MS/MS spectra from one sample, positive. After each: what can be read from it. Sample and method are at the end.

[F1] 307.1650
strong (>30%): 126.0904 [C7H12NO+] 136.0736 138.0901 [C8H12NO+] 164.0701 [C9H10NO2+] 291.1703
medium (5-30%): 83.0834 152.0694 [C8H10NO2+] 166.0853 [C9H12NO2+] 182.0796 [C9H12NO3+] 292.1735
What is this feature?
The ion is C16H23N2O4+. RT 158 s.

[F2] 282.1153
strong (>30%): 104.0513 [C4H10NS+] 105.0691 [C8H9+] 150.0577 [C5H12NO2S+]
medium (5-30%): 120.0851 133.0300 [C5H9O2S+] 151.0607 234.1133 235.1172 236.1013 264.1117
Best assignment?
Ion C14H20NO3S+, likely [M+H]+ of C14H19NO3S; structure open. RT 179 s.
Structure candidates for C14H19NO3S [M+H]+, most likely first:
- 4-methylsulfanyl-2-(3-phenylpropanoylamino)butanoic acid, CSCCC(NC(=O)CCc1ccccc1)C(=O)O (in silico): 8%
- CSCCC(NC(=O)Cc1ccc(C)cc1)C(=O)O: 5%
- CSCCC(NC(=O)Cc1cccc(C)c1)C(=O)O: 4%
- CSCCC(NC(=O)Cc1ccccc1C)C(=O)O: 4%
- other: 79%

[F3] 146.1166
strong (>30%): 100.1109 [C6H14N+ (CH2O2 lost)] 146.1163 [C7H16NO2+ (precursor)]
medium (5-30%): 83.0850 [C6H11+ (CH5NO2 lost)] 101.1153
weak (<5%): 127.0973
What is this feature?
The ion is C7H16NO2+. Class: Carboxylic acids and derivatives. RT 38 s.

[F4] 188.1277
strong (>30%): 86.0954 [C5H12N+] 132.1009 [C6H14NO2+ (C3H4O lost)] 142.1223 [C8H16NO+ (CH2O2 lost)]
medium (5-30%): 118.0857 133.1042 143.1240 170.1162 [C9H16NO2+ (H2O lost)] 188.1274 [C9H18NO3+ (precursor)]
weak (<5%): 170.0908
What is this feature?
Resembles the [M+H]+ spectrum of N-acetyl-l-leucine (CC(=O)NC(CC(C)C)C(=O)O, m/z 174.1125); the precursor differs by +CH2. Ion C9H18NO3+, neutral C9H17NO3. Suggests one more CH2 (methylated form or homolog). RT 154 s.

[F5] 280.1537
strong (>30%): 86.0958 [C5H12N+] 107.0482 [C7H7O+] 132.1009 [C6H14NO2+]
medium (5-30%): 87.0981 93.0681 120.0815 179.0713 [C13H9N+•] 234.1439 278.2096 280.1556 [C15H22NO4+ (precursor)]
Which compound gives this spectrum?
The ion is C15H22NO4+. Class: Carboxylic acids and derivatives. RT 168 s.

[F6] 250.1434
strong (>30%): 120.0804 [C8H10N+] 166.0857 [C9H12NO2+ (C5H8O lost)]
medium (5-30%): 86.0960 [C5H12N+] 91.0534 [C7H7+] 132.1018 [C6H14NO2+] 167.0884 204.1382 205.1387 250.1417 [C14H20NO3+ (precursor)]
weak (<5%): 105.0689 [C8H9+]
Annotation?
The ion is C14H20NO3+. RT 184 s.

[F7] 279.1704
strong (>30%): 120.0798 [C8H10N+] 279.1703 [C15H23N2O3+ (precursor)]
medium (5-30%): 86.0960 [C5H12N+] 121.0821 132.1014 [C6H14NO2+] 233.1649
weak (<5%): 103.0526 234.1706
Identity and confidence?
H-Phe-Leu-OH, C15H22N2O3, [M+H]+, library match (level 2). SMILES CC(C)CC(NC(=O)C(N)Cc1ccccc1)C(=O)O Ambiguous: Phenylalanylisoleucine (CCC(C)C(NC(=O)C(N)Cc1ccccc1)C(=O)O) fits too. (Organic acids and derivatives / Carboxylic acids and derivatives). RT 143 s.

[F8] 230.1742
strong (>30%): 86.0953 [C5H12N+] 132.1004 [C6H14NO2+ (C6H10O lost)] 230.1743 [C12H24NO3+ (precursor)]
medium (5-30%): 81.0678 99.0791 [C6H11O+] 133.1043 184.1686 [C11H22NO+ (CH2O2 lost)] 212.1634 [C12H22NO2+ (H2O lost)]
weak (<5%): 87.0994 185.1704
What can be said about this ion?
Ion C12H24NO3+, likely [M+H]+ of C12H23NO3; structure open. Class: Carboxylic acids and derivatives. RT 192 s.

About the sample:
Sample origin: Homo sapiens
Mass spectrometer: maXis
Run details: clinical group: healthy; extract: methanol-water (1:1); method: reverse phase C18, ESI positive, maXis II; material: feces
Data set: twin study
Tags: fecal, NAFLD, twins
Accession: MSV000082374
